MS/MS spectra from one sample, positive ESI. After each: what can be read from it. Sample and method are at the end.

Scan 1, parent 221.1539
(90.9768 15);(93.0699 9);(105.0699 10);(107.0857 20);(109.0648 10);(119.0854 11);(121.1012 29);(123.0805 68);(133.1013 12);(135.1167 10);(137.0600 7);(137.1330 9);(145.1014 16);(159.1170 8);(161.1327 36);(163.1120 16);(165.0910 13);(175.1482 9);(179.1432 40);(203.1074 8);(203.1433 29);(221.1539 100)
The ion is C14H21O2+. It comes off at 8.5 min.
Annotated peaks: 221.1539: C14H21O2+ precursor; 203.1433: C14H19O+ loss of H2O; 179.1432: C12H19O+ loss of C2H2O; 175.1482: C13H19+ loss of CH2O2; 165.0910: C10H13O2+ loss of C4H8; 163.1120: C11H15O+ loss of C3H6O; 161.1327: C12H17+ loss of C2H4O2; 159.1170: C12H15+ loss of C2H6O2; 145.1014: C11H13+ loss of C3H8O2; 137.1330: C10H17+ loss of C4H4O2; 137.0600: C8H9O2+ loss of C6H12; 135.1167: C10H15+ loss of C4H6O2; 133.1013: C10H13+ loss of C4H8O2; 123.0805: C8H11O+ loss of C6H10O; 121.1012: C9H13+; 119.0854: C9H11+; 109.0648: C7H9O+; 107.0857: C8H11+; 105.0699: C8H9+; 93.0699: C7H9+

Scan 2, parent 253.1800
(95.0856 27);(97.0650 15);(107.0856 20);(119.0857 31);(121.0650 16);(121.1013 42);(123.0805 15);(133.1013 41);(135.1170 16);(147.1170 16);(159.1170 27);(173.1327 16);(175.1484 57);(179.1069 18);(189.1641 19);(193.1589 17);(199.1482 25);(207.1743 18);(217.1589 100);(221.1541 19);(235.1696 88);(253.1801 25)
The ion is C15H25O3+. It comes off at 8.8 min.
Annotated peaks: 253.1801: C15H25O3+ precursor; 235.1696: C15H23O2+ loss of H2O; 221.1541: C14H21O2+ loss of CH4O; 217.1589: C15H21O+ loss of 2 H2O; 207.1743: C14H23O+ loss of CH2O2; 199.1482: C15H19+ loss of 3 H2O; 193.1589: C13H21O+ loss of C2H4O2; 189.1641: C14H21+ loss of CH2O2 + H2O; 179.1069: C11H15O2+ loss of C4H10O; 175.1484: C13H19+ loss of C2H6O3; 173.1327: C13H17+ loss of C2H8O3; 159.1170: C12H15+ loss of C3H10O3; 147.1170: C11H15+; 135.1170: C10H15+; 133.1013: C10H13+; 123.0805: C8H11O+; 121.1013: C9H13+; 121.0650: C8H9O+; 119.0857: C9H11+; 107.0856: C8H11+; 97.0650: C6H9O+; 95.0856: C7H11+

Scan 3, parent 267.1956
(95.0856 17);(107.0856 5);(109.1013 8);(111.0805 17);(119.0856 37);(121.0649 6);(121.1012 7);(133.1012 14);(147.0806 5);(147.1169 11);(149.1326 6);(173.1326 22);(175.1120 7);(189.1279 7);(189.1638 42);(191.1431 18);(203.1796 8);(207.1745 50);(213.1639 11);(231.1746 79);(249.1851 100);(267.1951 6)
The ion is C16H27O3+. It comes off at 8.3 min.
Annotated peaks: 267.1951: C16H27O3+ precursor; 249.1851: C16H25O2+ loss of H2O; 231.1746: C16H23O+ loss of 2 H2O; 213.1639: C16H21+ loss of 3 H2O; 207.1745: C14H23O+ loss of C2H4O2; 203.1796: C15H23+ loss of CH2O2 + H2O; 191.1431: C13H19O+ loss of C3H8O2; 189.1638: C14H21+ loss of C2H6O3; 189.1279: C13H17O+ loss of C3H10O2; 173.1326: C13H17+ loss of C3H10O3; 149.1326: C11H17+; 147.1169: C11H15+; 133.1012: C10H13+; 121.1012: C9H13+; 121.0649: C8H9O+; 119.0856: C9H11+; 111.0805: C7H11O+; 109.1013: C8H13+; 107.0856: C8H11+; 95.0856: C7H11+

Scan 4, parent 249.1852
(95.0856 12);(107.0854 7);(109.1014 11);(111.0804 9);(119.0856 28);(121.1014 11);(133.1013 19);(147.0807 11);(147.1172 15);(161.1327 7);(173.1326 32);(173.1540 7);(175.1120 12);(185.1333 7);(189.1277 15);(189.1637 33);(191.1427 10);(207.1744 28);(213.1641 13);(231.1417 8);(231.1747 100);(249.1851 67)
The ion is C16H25O2+. Likely class: Prenol lipids. It comes off at 8.4 min.
Annotated peaks: 249.1851: C16H25O2+ precursor; 231.1747: C16H23O+ loss of H2O; 213.1641: C16H21+ loss of 2 H2O; 207.1744: C14H23O+ loss of C2H2O; 191.1427: C13H19O+ loss of C3H6O; 189.1637: C14H21+ loss of C2H4O2; 189.1277: C13H17O+ loss of C3H8O; 185.1333: C14H17+ loss of C2H8O2; 175.1120: C12H15O+ loss of C4H10O; 173.1540: C10H21O2+ loss of C6H4; 173.1326: C13H17+ loss of C3H8O2; 161.1327: C12H17+ loss of C4H8O2; 147.1172: C11H15+; 147.0807: C10H11O+; 133.1013: C10H13+; 121.1014: C9H13+; 119.0856: C9H11+; 111.0804: C7H11O+; 109.1014: C8H13+; 107.0854: C8H11+; 95.0856: C7H11+

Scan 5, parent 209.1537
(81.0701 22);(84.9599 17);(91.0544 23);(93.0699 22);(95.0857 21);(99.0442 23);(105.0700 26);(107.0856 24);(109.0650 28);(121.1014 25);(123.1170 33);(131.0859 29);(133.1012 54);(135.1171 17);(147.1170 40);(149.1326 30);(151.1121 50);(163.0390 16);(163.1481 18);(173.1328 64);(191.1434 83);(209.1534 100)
The ion is C13H21O2+. It comes off at 8.2 min.
Annotated peaks: 209.1534: C13H21O2+ precursor; 191.1434: C13H19O+ loss of H2O; 173.1328: C13H17+ loss of 2 H2O; 163.1481: C12H19+ loss of CH2O2; 151.1121: C10H15O+ loss of C3H6O; 149.1326: C11H17+ loss of C2H4O2; 147.1170: C11H15+ loss of C2H6O2; 135.1171: C10H15+ loss of C3H6O2; 133.1012: C10H13+ loss of C3H8O2; 131.0859: C10H11+ loss of C3H10O2; 123.1170: C9H15+ loss of C4H6O2; 121.1014: C9H13+ loss of C4H8O2; 109.0650: C7H9O+; 107.0856: C8H11+; 105.0700: C8H9+; 99.0442: C5H7O2+; 95.0857: C7H11+; 93.0699: C7H9+; 91.0544: C7H7+; 81.0701: C6H9+

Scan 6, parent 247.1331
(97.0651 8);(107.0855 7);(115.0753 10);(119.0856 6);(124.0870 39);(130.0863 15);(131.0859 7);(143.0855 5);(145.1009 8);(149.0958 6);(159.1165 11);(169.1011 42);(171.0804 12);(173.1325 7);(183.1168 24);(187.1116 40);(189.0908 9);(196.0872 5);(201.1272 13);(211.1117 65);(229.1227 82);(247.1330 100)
The ion is C15H19O3+. It comes off at 8.7 min.
Annotated peaks: 247.1330: C15H19O3+ precursor; 229.1227: C15H17O2+ loss of H2O; 211.1117: C15H15O+ loss of 2 H2O; 201.1272: C14H17O+ loss of CH2O2; 189.0908: C12H13O2+ loss of C3H6O; 187.1116: C13H15O+ loss of C2H4O2; 183.1168: C14H15+ loss of CH2O2 + H2O; 173.1325: C13H17+ loss of C2H2O3; 171.0804: C12H11O+ loss of C3H8O2; 169.1011: C13H13+ loss of C2H6O3; 159.1165: C12H15+ loss of C3H4O3; 149.0958: C10H13O+ loss of C5H6O2; 145.1009: C11H13+; 143.0855: C11H11+; 131.0859: C10H11+; 119.0856: C9H11+; 115.0753: C6H11O2+; 107.0855: C8H11+; 97.0651: C6H9O+

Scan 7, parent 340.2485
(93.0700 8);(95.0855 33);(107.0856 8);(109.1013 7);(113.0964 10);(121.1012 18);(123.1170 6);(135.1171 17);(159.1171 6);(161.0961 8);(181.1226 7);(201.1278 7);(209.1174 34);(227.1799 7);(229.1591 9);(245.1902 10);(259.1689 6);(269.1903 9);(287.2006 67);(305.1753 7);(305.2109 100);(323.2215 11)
Likely formula C19H30O4 ([M+NH4]+, ion C19H34NO4+). It comes off at 8.3 min.
Annotated peaks: 323.2215: C19H31O4+ loss of NH3; 305.2109: C19H29O3+ loss of H2O + NH3; 287.2006: C19H27O2+ loss of 2 H2O + NH3; 269.1903: C19H25O+ loss of H9NO3; 259.1689: C17H23O2+ loss of C2H11NO2; 245.1902: C17H25O+ loss of C2H9NO3; 229.1591: C16H21O+; 227.1799: C17H23+; 209.1174: C12H17O3+; 181.1226: C11H17O2+; 161.0961: C11H13O+; 159.1171: C12H15+; 135.1171: C10H15+; 123.1170: C9H15+; 121.1012: C9H13+; 113.0964: C7H13O+; 109.1013: C8H13+; 107.0856: C8H11+; 95.0855: C7H11+; 93.0700: C7H9+

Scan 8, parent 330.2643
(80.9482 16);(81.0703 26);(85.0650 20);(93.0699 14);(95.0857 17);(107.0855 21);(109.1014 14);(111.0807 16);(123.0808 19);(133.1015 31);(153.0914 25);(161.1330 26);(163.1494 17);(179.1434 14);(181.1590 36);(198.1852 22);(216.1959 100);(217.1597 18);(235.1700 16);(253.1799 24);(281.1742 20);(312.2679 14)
The ion is C18H36NO4+. It comes off at 8.7 min.
Annotated peaks: 253.1799: C15H25O3+ loss of C3H11NO; 235.1700: C15H23O2+ loss of C3H13NO2; 217.1597: C15H21O+; 216.1959: C12H26NO2+; 198.1852: C12H24NO+; 181.1590: C12H21O+; 179.1434: C12H19O+; 161.1330: C12H17+; 153.0914: C9H13O2+; 133.1015: C10H13+; 123.0808: C8H11O+; 111.0807: C7H11O+; 109.1014: C8H13+; 107.0855: C8H11+; 95.0857: C7H11+; 93.0699: C7H9+; 85.0650: C5H9O+; 81.0703: C6H9+

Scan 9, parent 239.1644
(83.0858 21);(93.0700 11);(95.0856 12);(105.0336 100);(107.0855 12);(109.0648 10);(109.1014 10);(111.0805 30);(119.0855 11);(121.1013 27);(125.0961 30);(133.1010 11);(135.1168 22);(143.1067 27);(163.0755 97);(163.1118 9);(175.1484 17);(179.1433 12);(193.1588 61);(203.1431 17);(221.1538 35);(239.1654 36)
The ion is C14H23O3+. It comes off at 8.5 min.
Annotated peaks: 239.1654: C14H23O3+ precursor; 221.1538: C14H21O2+ loss of H2O; 203.1431: C14H19O+ loss of 2 H2O; 193.1588: C13H21O+ loss of CH2O2; 179.1433: C12H19O+ loss of C2H4O2; 175.1484: C13H19+ loss of CH2O2 + H2O; 163.1118: C11H15O+ loss of C3H8O2; 143.1067: C8H15O2+ loss of C6H8O; 135.1168: C10H15+; 133.1010: C10H13+; 125.0961: C8H13O+; 121.1013: C9H13+; 119.0855: C9H11+; 111.0805: C7H11O+; 109.1014: C8H13+; 109.0648: C7H9O+; 107.0855: C8H11+; 105.0336: C7H5O+; 95.0856: C7H11+; 93.0700: C7H9+; 83.0858: C6H11+

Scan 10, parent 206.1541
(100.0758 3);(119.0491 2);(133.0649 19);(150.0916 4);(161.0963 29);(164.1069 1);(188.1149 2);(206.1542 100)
Likely formula C13H19NO ([M+H]+, ion C13H20NO+). It comes off at 8.8 min.
Annotated peaks: 206.1542: C13H20NO+ precursor; 164.1069: C10H14NO+ loss of C3H6; 161.0963: C11H13O+ loss of C2H7N; 150.0916: C9H12NO+ loss of C4H8; 133.0649: C9H9O+ loss of C4H11N; 119.0491: C8H7O+ loss of C5H13N; 100.0758: C5H10NO+

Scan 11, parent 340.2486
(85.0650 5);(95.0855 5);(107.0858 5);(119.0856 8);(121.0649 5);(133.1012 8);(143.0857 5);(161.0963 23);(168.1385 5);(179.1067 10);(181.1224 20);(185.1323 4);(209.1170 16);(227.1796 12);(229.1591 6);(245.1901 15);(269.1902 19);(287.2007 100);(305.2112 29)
The ion is C19H34NO4+. It comes off at 8.5 min.
Annotated peaks: 305.2112: C19H29O3+ loss of H2O + NH3; 287.2007: C19H27O2+ loss of 2 H2O + NH3; 269.1902: C19H25O+ loss of H9NO3; 245.1901: C17H25O+ loss of C2H9NO3; 229.1591: C16H21O+; 227.1796: C17H23+; 209.1170: C12H17O3+; 185.1323: C14H17+; 181.1224: C11H17O2+; 179.1067: C11H15O2+; 168.1385: C10H18NO+; 161.0963: C11H13O+; 143.0857: C11H11+; 133.1012: C10H13+; 121.0649: C8H9O+; 119.0856: C9H11+; 107.0858: C8H11+; 95.0855: C7H11+; 85.0650: C5H9O+

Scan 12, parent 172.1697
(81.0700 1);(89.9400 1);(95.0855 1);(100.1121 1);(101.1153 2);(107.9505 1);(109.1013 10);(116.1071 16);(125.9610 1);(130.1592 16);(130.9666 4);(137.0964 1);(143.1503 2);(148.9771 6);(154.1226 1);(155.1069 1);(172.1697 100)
Likely formula C10H21NO ([M+H]+, ion C10H22NO+). It comes off at 8.6 min.
Candidates for C10H21NO [M+H]+, with the chance of each: N,N-Dibutylacetamide, CCCCN(CCCC)C(C)=O: 0.12; not listed: 0.88
Annotated peaks: 172.1697: C10H22NO+ precursor; 130.1592: C8H20N+ loss of C2H2O; 116.1071: C6H14NO+ loss of C4H8; 109.1013: C8H13+ loss of C2H9NO; 100.1121: C6H14N+ loss of C4H8O; 95.0855: C7H11+ loss of C3H11NO; 81.0700: C6H9+ loss of C4H13NO

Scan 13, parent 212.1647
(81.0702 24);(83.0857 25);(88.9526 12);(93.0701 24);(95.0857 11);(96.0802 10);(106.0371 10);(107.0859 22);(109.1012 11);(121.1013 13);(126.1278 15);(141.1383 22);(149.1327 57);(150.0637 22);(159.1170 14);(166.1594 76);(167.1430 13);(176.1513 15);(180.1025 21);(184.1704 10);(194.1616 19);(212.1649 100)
The ion is C12H22NO2+. It comes off at 8.4 min.
Candidates, with the chance of each: azacyclotridecane-2,13-dione, O=C1CCCCCCCCCCC(=O)N1 as [M+H]+: 0.07; 12-amino-12-oxododecanoic acid, NC(=O)CCCCCCCCCCC(=O)O as [M+H-H2O]+ (in silico): 0.05; not listed: 0.88
Annotated peaks: 212.1649: C12H22NO2+ precursor; 184.1704: C11H22NO+ loss of CO; 167.1430: C11H19O+ loss of CH3NO; 166.1594: C11H20N+ loss of CH2O2; 159.1170: C12H15+ loss of 2 H2O + NH3; 149.1327: C11H17+ loss of CH5NO2; 126.1278: C8H16N+ loss of C4H6O2; 121.1013: C9H13+ loss of C3H9NO2; 109.1012: C8H13+; 107.0859: C8H11+; 96.0802: C6H10N+; 95.0857: C7H11+; 93.0701: C7H9+; 83.0857: C6H11+; 81.0702: C6H9+

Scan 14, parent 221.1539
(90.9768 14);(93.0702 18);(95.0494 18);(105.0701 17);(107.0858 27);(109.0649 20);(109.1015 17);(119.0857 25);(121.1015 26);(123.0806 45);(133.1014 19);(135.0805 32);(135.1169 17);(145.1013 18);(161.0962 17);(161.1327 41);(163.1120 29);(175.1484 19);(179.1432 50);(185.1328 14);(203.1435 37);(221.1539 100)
The ion is C14H21O2+. It comes off at 8.9 min.
Annotated peaks: 221.1539: C14H21O2+ precursor; 203.1435: C14H19O+ loss of H2O; 185.1328: C14H17+ loss of 2 H2O; 179.1432: C12H19O+ loss of C2H2O; 175.1484: C13H19+ loss of CH2O2; 163.1120: C11H15O+ loss of C3H6O; 161.1327: C12H17+ loss of C2H4O2; 161.0962: C11H13O+ loss of C3H8O; 145.1013: C11H13+ loss of C3H8O2; 135.1169: C10H15+ loss of C4H6O2; 135.0805: C9H11O+ loss of C5H10O; 133.1014: C10H13+ loss of C4H8O2; 123.0806: C8H11O+ loss of C6H10O; 121.1015: C9H13+; 119.0857: C9H11+; 109.1015: C8H13+; 109.0649: C7H9O+; 107.0858: C8H11+; 105.0701: C8H9+; 95.0494: C6H7O+; 93.0702: C7H9+

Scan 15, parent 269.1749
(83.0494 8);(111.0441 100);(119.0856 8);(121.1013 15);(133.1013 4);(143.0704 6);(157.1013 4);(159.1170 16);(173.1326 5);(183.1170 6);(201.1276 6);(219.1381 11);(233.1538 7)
Likely formula C15H24O4 ([M+H]+, ion C15H25O4+). It comes off at 8.8 min.
Annotated peaks: 233.1538: C15H21O2+ loss of 2 H2O; 219.1381: C14H19O2+ loss of CH6O2; 201.1276: C14H17O+ loss of CH8O3; 183.1170: C14H15+ loss of CH10O4; 173.1326: C13H17+ loss of C2H8O4; 159.1170: C12H15+; 157.1013: C12H13+; 143.0704: C7H11O3+; 133.1013: C10H13+; 121.1013: C9H13+; 119.0856: C9H11+; 111.0441: C6H7O2+; 83.0494: C5H7O+

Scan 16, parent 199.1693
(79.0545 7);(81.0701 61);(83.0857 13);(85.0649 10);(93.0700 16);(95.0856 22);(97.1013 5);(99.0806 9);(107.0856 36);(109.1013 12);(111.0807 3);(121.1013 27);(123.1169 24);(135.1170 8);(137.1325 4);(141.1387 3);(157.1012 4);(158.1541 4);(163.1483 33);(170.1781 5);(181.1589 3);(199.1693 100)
The ion is C12H23O2+. It comes off at 8.8 min.
Annotated peaks: 199.1693: C12H23O2+ precursor; 181.1589: C12H21O+ loss of H2O; 163.1483: C12H19+ loss of 2 H2O; 137.1325: C10H17+ loss of C2H6O2; 135.1170: C10H15+ loss of C2H8O2; 123.1169: C9H15+ loss of C3H8O2; 121.1013: C9H13+ loss of C3H10O2; 111.0807: C7H11O+ loss of C5H12O; 109.1013: C8H13+ loss of C4H10O2; 107.0856: C8H11+ loss of C4H12O2; 99.0806: C6H11O+; 97.1013: C7H13+; 95.0856: C7H11+; 93.0700: C7H9+; 85.0649: C5H9O+; 83.0857: C6H11+; 81.0701: C6H9+; 79.0545: C6H7+

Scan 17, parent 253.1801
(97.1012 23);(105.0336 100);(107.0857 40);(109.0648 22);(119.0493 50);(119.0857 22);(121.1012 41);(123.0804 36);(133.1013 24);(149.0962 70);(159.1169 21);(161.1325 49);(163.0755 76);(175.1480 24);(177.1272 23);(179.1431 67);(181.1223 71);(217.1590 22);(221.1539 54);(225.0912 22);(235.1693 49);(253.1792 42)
The ion is C15H25O3+. It comes off at 8.5 min.
Annotated peaks: 253.1792: C15H25O3+ precursor; 235.1693: C15H23O2+ loss of H2O; 221.1539: C14H21O2+ loss of CH4O; 217.1590: C15H21O+ loss of 2 H2O; 181.1223: C11H17O2+ loss of C4H8O; 179.1431: C12H19O+ loss of C3H6O2; 177.1272: C12H17O+ loss of C3H8O2; 175.1480: C13H19+ loss of C2H6O3; 161.1325: C12H17+ loss of C3H8O3; 159.1169: C12H15+ loss of C3H10O3; 149.0962: C10H13O+; 133.1013: C10H13+; 123.0804: C8H11O+; 121.1012: C9H13+; 119.0857: C9H11+; 119.0493: C8H7O+; 109.0648: C7H9O+; 107.0857: C8H11+; 105.0336: C7H5O+; 97.1012: C7H13+

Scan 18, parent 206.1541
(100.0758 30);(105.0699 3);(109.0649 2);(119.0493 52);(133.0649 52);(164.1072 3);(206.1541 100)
The ion is C13H20NO+. Likely class: Benzene and substituted derivatives. It comes off at 8.6 min.
Annotated peaks: 206.1541: C13H20NO+ precursor; 164.1072: C10H14NO+ loss of C3H6; 133.0649: C9H9O+ loss of C4H11N; 119.0493: C8H7O+ loss of C5H13N; 109.0649: C7H9O+ loss of C6H11N; 105.0699: C8H9+; 100.0758: C5H10NO+

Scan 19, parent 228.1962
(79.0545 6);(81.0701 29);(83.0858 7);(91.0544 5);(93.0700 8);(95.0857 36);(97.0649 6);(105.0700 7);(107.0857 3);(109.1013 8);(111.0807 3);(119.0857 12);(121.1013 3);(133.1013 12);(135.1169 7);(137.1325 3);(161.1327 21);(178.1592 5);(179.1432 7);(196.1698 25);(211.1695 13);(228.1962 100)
The ion is C13H26NO2+. It comes off at 8.7 min.
Annotated peaks: 228.1962: C13H26NO2+ precursor; 211.1695: C13H23O2+ loss of NH3; 196.1698: C12H22NO+ loss of CH4O; 179.1432: C12H19O+ loss of CH7NO; 178.1592: C12H20N+ loss of CH6O2; 161.1327: C12H17+ loss of CH9NO2; 137.1325: C10H17+ loss of C3H9NO2; 135.1169: C10H15+ loss of C3H11NO2; 133.1013: C10H13+ loss of C3H13NO2; 121.1013: C9H13+; 119.0857: C9H11+; 111.0807: C7H11O+; 109.1013: C8H13+; 107.0857: C8H11+; 105.0700: C8H9+; 97.0649: C6H9O+; 95.0857: C7H11+; 93.0700: C7H9+; 91.0544: C7H7+; 83.0858: C6H11+; 81.0701: C6H9+; 79.0545: C6H7+

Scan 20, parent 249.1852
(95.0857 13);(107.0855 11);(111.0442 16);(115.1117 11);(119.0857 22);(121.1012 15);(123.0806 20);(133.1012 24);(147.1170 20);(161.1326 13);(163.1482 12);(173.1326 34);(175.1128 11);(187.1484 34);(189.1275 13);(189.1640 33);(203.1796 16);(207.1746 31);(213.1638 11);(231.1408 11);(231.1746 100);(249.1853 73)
The ion is C16H25O2+. Likely class: Prenol lipids. It comes off at 8.5 min.
Annotated peaks: 249.1853: C16H25O2+ precursor; 231.1746: C16H23O+ loss of H2O; 213.1638: C16H21+ loss of 2 H2O; 207.1746: C14H23O+ loss of C2H2O; 203.1796: C15H23+ loss of CH2O2; 189.1640: C14H21+ loss of C2H4O2; 189.1275: C13H17O+ loss of C3H8O; 187.1484: C14H19+ loss of C2H6O2; 175.1128: C12H15O+ loss of C4H10O; 173.1326: C13H17+ loss of C3H8O2; 163.1482: C12H19+ loss of C4H6O2; 161.1326: C12H17+ loss of C4H8O2; 147.1170: C11H15+; 133.1012: C10H13+; 123.0806: C8H11O+; 121.1012: C9H13+; 119.0857: C9H11+; 115.1117: C7H15O+; 111.0442: C6H7O2+; 107.0855: C8H11+; 95.0857: C7H11+

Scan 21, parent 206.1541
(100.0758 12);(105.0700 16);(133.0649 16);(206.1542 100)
Likely formula C13H19NO ([M+H]+, ion C13H20NO+). Likely class: Benzene and substituted derivatives. It comes off at 8.4 min.
Annotated peaks: 206.1542: C13H20NO+ precursor; 133.0649: C9H9O+ loss of C4H11N; 105.0700: C8H9+; 100.0758: C5H10NO+

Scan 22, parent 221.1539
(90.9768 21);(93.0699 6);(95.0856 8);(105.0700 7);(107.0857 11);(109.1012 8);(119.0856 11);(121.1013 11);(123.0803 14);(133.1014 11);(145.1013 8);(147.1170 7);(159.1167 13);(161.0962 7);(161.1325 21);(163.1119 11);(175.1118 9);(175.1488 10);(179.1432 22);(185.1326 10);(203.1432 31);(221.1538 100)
The ion is C14H21O2+. It comes off at 8.3 min.
Annotated peaks: 221.1538: C14H21O2+ precursor; 203.1432: C14H19O+ loss of H2O; 185.1326: C14H17+ loss of 2 H2O; 179.1432: C12H19O+ loss of C2H2O; 175.1488: C13H19+ loss of CH2O2; 175.1118: C12H15O+ loss of C2H6O; 163.1119: C11H15O+ loss of C3H6O; 161.1325: C12H17+ loss of C2H4O2; 161.0962: C11H13O+ loss of C3H8O; 159.1167: C12H15+ loss of C2H6O2; 147.1170: C11H15+ loss of C3H6O2; 145.1013: C11H13+ loss of C3H8O2; 133.1014: C10H13+ loss of C4H8O2; 123.0803: C8H11O+ loss of C6H10O; 121.1013: C9H13+; 119.0856: C9H11+; 109.1012: C8H13+; 107.0857: C8H11+; 105.0700: C8H9+; 95.0856: C7H11+; 93.0699: C7H9+

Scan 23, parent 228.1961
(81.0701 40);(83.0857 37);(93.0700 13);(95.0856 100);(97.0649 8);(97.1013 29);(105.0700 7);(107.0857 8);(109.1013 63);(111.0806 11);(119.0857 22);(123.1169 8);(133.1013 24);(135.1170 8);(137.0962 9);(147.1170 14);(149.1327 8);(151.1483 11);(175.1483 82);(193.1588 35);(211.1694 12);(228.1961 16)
The ion is C13H26NO2+. Likely class: Fatty Acyls. It comes off at 8.4 min.
Annotated peaks: 228.1961: C13H26NO2+ precursor; 211.1694: C13H23O2+ loss of NH3; 193.1588: C13H21O+ loss of H2O + NH3; 175.1483: C13H19+ loss of 2 H2O + NH3; 151.1483: C11H19+ loss of C2H7NO2; 149.1327: C11H17+ loss of C2H9NO2; 147.1170: C11H15+ loss of C2H11NO2; 135.1170: C10H15+ loss of C3H11NO2; 133.1013: C10H13+ loss of C3H13NO2; 123.1169: C9H15+; 119.0857: C9H11+; 111.0806: C7H11O+; 109.1013: C8H13+; 107.0857: C8H11+; 105.0700: C8H9+; 97.1013: C7H13+; 97.0649: C6H9O+; 95.0856: C7H11+; 93.0700: C7H9+; 83.0857: C6H11+; 81.0701: C6H9+

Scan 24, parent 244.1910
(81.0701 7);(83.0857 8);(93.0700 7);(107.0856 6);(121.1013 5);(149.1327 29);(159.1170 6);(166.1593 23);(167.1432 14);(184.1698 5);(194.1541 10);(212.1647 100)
The ion is C13H26NO3+. Likely class: Fatty Acyls. It comes off at 8.4 min.
Annotated peaks: 212.1647: C12H22NO2+ loss of CH4O; 194.1541: C12H20NO+ loss of CH6O2; 184.1698: C11H22NO+ loss of C2H4O2; 167.1432: C11H19O+ loss of C2H7NO2; 166.1593: C11H20N+ loss of C2H6O3; 159.1170: C12H15+ loss of CH11NO3; 149.1327: C11H17+ loss of C2H9NO3; 121.1013: C9H13+; 107.0856: C8H11+; 93.0700: C7H9+; 83.0857: C6H11+; 81.0701: C6H9+

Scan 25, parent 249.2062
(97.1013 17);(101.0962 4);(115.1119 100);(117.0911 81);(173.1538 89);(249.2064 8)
The ion is C13H29O4+. Likely class: Organooxygen compounds. It comes off at 8.2 min.
Annotated peaks: 249.2064: C13H29O4+ precursor; 173.1538: C10H21O2+ loss of C3H8O2; 117.0911: C6H13O2+; 115.1119: C7H15O+; 101.0962: C6H13O+; 97.1013: C7H13+

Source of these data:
Source given for the study: environmental samples
Acquired on: Q Exactive
Setting: coral reef
Material: reef water dissolved organic matter
Study: Moorea2021 Diel PearlJam Recharge
